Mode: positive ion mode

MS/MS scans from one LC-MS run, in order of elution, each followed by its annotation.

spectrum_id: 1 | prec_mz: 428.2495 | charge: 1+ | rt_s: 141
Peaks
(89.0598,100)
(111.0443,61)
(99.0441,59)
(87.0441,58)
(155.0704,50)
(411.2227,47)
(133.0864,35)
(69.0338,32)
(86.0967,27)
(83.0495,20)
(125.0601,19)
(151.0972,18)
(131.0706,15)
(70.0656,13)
The ion is C18H38NO10+.
Peaks:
69.0338 C4H5O+
83.0495 C5H7O+
87.0441 C4H7O2+
89.0598 C4H9O2+
99.0441 C5H7O2+
111.0443 C6H7O2+
125.0601 C7H9O2+
131.0706 C6H11O3+
133.0864 C6H13O3+
151.0972 C6H15O4+
155.0704 C8H11O3+
411.2227 C18H35O10+ loss of NH3

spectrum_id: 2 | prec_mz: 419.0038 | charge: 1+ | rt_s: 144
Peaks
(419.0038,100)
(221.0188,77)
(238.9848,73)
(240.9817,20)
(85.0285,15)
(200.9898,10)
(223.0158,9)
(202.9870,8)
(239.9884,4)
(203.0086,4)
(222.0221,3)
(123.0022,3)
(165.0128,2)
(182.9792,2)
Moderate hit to Sucralose, OCC1OC(OC2(CCl)OC(CCl)C(O)C2O)C(O)C(O)C1Cl; C12H19Cl3O8 as [M+Na]+. The formula is firmer than the structure. Belongs to Organic oxygen compounds / Organooxygen compounds.
Peaks:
85.0285 C4H5O2+
203.0086 C6H9ClNaO4+
221.0188 C6H11ClNaO5+
238.9848 C6H10Cl2NaO4+
419.0038 precursor

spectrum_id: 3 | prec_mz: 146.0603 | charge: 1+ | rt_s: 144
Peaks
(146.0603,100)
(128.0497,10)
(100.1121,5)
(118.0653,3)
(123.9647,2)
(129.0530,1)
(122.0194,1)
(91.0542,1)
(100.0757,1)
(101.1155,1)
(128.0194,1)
The ion is C9H8NO+.
Peaks:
91.0542 C7H7+ loss of C2HNO
118.0653 C8H8N+ loss of CO
128.0497 C9H6N+ loss of H2O
146.0603 precursor

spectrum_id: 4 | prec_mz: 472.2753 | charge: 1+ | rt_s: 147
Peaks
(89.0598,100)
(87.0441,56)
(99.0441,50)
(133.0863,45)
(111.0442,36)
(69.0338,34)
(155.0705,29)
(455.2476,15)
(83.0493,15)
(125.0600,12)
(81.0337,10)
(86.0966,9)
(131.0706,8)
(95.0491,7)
The ion is C20H42NO11+.
Peaks:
69.0338 C4H5O+
81.0337 C5H5O+
83.0493 C5H7O+
87.0441 C4H7O2+
89.0598 C4H9O2+
95.0491 C6H7O+
99.0441 C5H7O2+
111.0442 C6H7O2+
125.0600 C7H9O2+
131.0706 C6H11O3+
133.0863 C6H13O3+
155.0705 C8H11O3+

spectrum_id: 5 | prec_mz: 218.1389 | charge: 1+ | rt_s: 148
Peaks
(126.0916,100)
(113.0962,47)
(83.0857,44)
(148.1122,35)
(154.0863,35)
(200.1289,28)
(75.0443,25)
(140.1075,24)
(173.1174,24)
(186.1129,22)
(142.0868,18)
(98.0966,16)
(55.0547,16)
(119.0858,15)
The ion is C10H20NO4+.
Peaks:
55.0547 C4H7+
75.0443 C3H7O2+
83.0857 C6H11+
98.0966 C6H12N+
113.0962 C7H13O+
119.0858 C9H11+ loss of CH9NO4
126.0916 C7H12NO+ loss of C3H8O3
140.1075 C8H14NO+ loss of C2H6O3
142.0868 C7H12NO2+ loss of C3H8O2
154.0863 C8H12NO2+ loss of C2H8O2
173.1174 C9H17O3+ loss of CH3NO
186.1129 C9H16NO3+ loss of CH4O
200.1289 C10H18NO3+ loss of H2O

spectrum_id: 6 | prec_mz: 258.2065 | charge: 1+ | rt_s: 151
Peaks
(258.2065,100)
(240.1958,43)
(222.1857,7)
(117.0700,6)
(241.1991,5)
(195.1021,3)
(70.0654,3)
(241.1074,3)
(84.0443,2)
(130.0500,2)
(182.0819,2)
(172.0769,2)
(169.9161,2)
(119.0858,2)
Ion C14H28NO3+, likely [M+H]+ of C14H27NO3; structure open.
Candidates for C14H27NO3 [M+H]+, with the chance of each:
15% CC1NC(CCCCCCCC(=O)O)CCC1O
85% something else
Peaks:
70.0654 C4H8N+
84.0443 C4H6NO+
117.0700 C9H9+
130.0500 C5H8NO3+
222.1857 C14H24NO+ loss of 2 H2O
240.1958 C14H26NO2+ loss of H2O
258.2065 precursor

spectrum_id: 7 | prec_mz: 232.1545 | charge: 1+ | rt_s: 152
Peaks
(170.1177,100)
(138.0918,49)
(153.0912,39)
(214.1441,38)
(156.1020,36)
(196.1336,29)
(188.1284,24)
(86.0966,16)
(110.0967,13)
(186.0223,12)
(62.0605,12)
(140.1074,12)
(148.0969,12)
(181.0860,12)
The ion is C11H22NO4+.
Peaks:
62.0605 C2H8NO+
86.0966 C5H12N+
110.0967 C7H12N+
138.0918 C8H12NO+ loss of C3H10O3
140.1074 C8H14NO+ loss of C3H8O3
148.0969 C6H14NO3+ loss of C5H8O
153.0912 C9H13O2+ loss of C2H9NO2
156.1020 C8H14NO2+ loss of C3H8O2
170.1177 C9H16NO2+ loss of C2H6O2
188.1284 C9H18NO3+ loss of C2H4O
196.1336 C11H18NO2+ loss of 2 H2O
214.1441 C11H20NO3+ loss of H2O

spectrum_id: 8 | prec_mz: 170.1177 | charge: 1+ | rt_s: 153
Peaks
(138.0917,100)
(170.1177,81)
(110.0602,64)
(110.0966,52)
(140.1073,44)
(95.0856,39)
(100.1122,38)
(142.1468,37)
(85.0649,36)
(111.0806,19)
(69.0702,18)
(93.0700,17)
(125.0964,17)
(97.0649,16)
The ion is C9H16NO2+. Possibly formed in the source. May be an in-source fragment of 7.
Peaks:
69.0702 C5H9+
85.0649 C5H9O+ loss of C4H7NO
93.0700 C7H9+ loss of C2H7NO2
95.0856 C7H11+ loss of C2H5NO2
97.0649 C6H9O+ loss of C3H7NO
100.1122 C6H14N+ loss of C3H2O2
110.0602 C6H8NO+ loss of C3H8O
110.0966 C7H12N+ loss of C2H4O2
111.0806 C7H11O+ loss of C2H5NO
125.0964 C8H13O+ loss of CH3NO
138.0917 C8H12NO+ loss of CH4O
140.1073 C8H14NO+ loss of CH2O
170.1177 precursor

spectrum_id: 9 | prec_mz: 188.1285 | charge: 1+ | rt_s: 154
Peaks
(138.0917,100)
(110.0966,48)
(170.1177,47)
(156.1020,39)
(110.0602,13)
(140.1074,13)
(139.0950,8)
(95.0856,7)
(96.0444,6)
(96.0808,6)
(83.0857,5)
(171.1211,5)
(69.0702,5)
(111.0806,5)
The ion is C9H18NO3+.
Peaks:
69.0702 C5H9+
83.0857 C6H11+
95.0856 C7H11+ loss of C2H7NO3
96.0444 C5H6NO+ loss of C4H12O2
96.0808 C6H10N+ loss of C3H8O3
110.0602 C6H8NO+ loss of C3H10O2
110.0966 C7H12N+ loss of C2H6O3
111.0806 C7H11O+ loss of C2H7NO2
138.0917 C8H12NO+ loss of CH6O2
140.1074 C8H14NO+ loss of CH4O2
156.1020 C8H14NO2+ loss of CH4O
170.1177 C9H16NO2+ loss of H2O

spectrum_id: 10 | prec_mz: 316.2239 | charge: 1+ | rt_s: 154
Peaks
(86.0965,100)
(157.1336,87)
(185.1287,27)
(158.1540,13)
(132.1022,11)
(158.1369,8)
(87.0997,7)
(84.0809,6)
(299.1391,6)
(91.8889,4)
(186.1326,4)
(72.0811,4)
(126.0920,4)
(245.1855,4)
Ion C15H30N3O4+, likely [M+H]+ of C15H29N3O4; structure open.
Candidates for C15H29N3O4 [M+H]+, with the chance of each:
8% Ala-Ile-Ile, CCC(C)C(NC(=O)C(NC(=O)C(C)N)C(C)CC)C(=O)O
6% Ala-Ile-Leu, CCC(C)C(NC(=O)C(C)N)C(=O)NC(CC(C)C)C(=O)O
5% Ala-Leu-Ile, CCC(C)C(NC(=O)C(CC(C)C)NC(=O)C(C)N)C(=O)O
3% Ala-Leu-Leu, CC(C)CC(NC(=O)C(CC(C)C)NC(=O)C(C)N)C(=O)O
78% something else
Peaks:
72.0811 C4H10N+
84.0809 C5H10N+
86.0965 C5H12N+
126.0920 C7H12NO+
132.1022 C6H14NO2+
157.1336 C8H17N2O+
158.1540 C9H20NO+
185.1287 C9H17N2O2+
245.1855 C12H25N2O3+ loss of C3H5NO

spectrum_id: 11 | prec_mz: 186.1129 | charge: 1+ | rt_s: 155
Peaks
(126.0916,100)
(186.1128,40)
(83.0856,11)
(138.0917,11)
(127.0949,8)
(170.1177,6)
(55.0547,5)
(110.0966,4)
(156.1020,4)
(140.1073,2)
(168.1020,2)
The ion is C9H16NO3+.
Peaks:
55.0547 C4H7+
83.0856 C6H11+
110.0966 C7H12N+ loss of C2H4O3
126.0916 C7H12NO+ loss of C2H4O2
138.0917 C8H12NO+ loss of CH4O2
186.1128 precursor

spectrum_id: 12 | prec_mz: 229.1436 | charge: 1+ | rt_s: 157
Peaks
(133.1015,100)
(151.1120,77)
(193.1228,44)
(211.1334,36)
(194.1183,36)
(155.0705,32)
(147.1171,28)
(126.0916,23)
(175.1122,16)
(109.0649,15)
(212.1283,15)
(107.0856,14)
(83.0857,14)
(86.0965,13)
Formula C12H20O4 ([M+H]+), rings plus double bonds: 3. No structure assigned.
Peaks:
83.0857 C6H11+
107.0856 C8H11+
109.0649 C7H9O+
133.1015 C10H13+ loss of C2H8O4
147.1171 C11H15+ loss of CH6O4
151.1120 C10H15O+ loss of C2H6O3
155.0705 C8H11O3+ loss of C4H10O
175.1122 C12H15O+ loss of 3 H2O
193.1228 C12H17O2+ loss of 2 H2O
211.1334 C12H19O3+ loss of H2O
